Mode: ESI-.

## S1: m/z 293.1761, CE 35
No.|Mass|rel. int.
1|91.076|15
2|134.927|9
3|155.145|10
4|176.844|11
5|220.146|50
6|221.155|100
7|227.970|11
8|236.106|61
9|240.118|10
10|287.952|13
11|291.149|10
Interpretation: C17H25O4-; most likely C17H26O4 as [M-H]-. No structure assigned. It comes off at 1336 s.
Annotated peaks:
m/z 91.076 C4H11O2-
m/z 155.145 C10H19O-
m/z 221.155 C14H21O2-
Chance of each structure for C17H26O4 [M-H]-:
CC(C)(C)C1=CC(O)(CCC(=O)O)C=C(C(C)(C)C)C1=O (33%)
2-(3,5-ditert-butyl-4-hydroxyphenoxy)propanoic acid, CC(Oc1cc(C(C)(C)C)c(O)c(C(C)(C)C)c1)C(=O)O (10%)
something else (57%)

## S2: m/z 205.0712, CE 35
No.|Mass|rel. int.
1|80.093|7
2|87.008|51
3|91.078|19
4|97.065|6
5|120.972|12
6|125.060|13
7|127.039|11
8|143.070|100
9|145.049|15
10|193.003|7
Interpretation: The ion is C8H13O6-. It comes off at 1339 s.
Annotated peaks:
m/z 87.008 C3H3O3-
m/z 91.078 C4H11O2-
m/z 97.065 C6H9O-
m/z 125.060 C7H9O2-
m/z 127.039 C6H7O3-
m/z 143.070 C7H11O3-
m/z 145.049 C6H9O4-

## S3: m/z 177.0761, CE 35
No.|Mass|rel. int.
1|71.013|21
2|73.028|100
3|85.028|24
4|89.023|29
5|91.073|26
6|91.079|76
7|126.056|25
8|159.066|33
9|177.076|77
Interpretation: Formula only (level 4): ion C7H13O5-; adduct uncertain. It comes off at 1349 s.
Annotated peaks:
m/z 71.013 C3H3O2-
m/z 73.028 C3H5O2-
m/z 85.028 C4H5O2-
m/z 89.023 C3H5O3-
m/z 91.079 C4H11O2-
m/z 159.066 C7H11O4-
m/z 177.076 C7H13O5- (precursor)

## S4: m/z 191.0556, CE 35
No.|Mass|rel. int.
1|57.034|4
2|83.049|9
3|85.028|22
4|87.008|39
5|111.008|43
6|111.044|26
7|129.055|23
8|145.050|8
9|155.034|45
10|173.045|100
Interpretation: Tentative composition C7H11O6-. It comes off at 1351 s.
Annotated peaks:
m/z 57.034 C3H5O-
m/z 83.049 C5H7O-
m/z 85.028 C4H5O2-
m/z 87.008 C3H3O3-
m/z 111.008 C5H3O3-
m/z 111.044 C6H7O2-
m/z 129.055 C6H9O3-
m/z 145.050 C6H9O4-
m/z 155.034 C7H7O4-
m/z 173.045 C7H9O5-

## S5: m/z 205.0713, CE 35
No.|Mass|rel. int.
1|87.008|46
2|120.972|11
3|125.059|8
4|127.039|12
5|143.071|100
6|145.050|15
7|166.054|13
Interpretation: The ion is C8H13O6-. It comes off at 1365 s.
Annotated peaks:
m/z 87.008 C3H3O3-
m/z 127.039 C6H7O3-
m/z 143.071 C7H11O3-
m/z 145.050 C6H9O4-

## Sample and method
Species: Mus musculus
Acquired on: Thermo Q Exactive Orbitrap
Treatment: IL-2 and IL-15 stimulation
Material: primary NK cells from spleen
Dataset: Primary human and mouse NK cell metabolomics
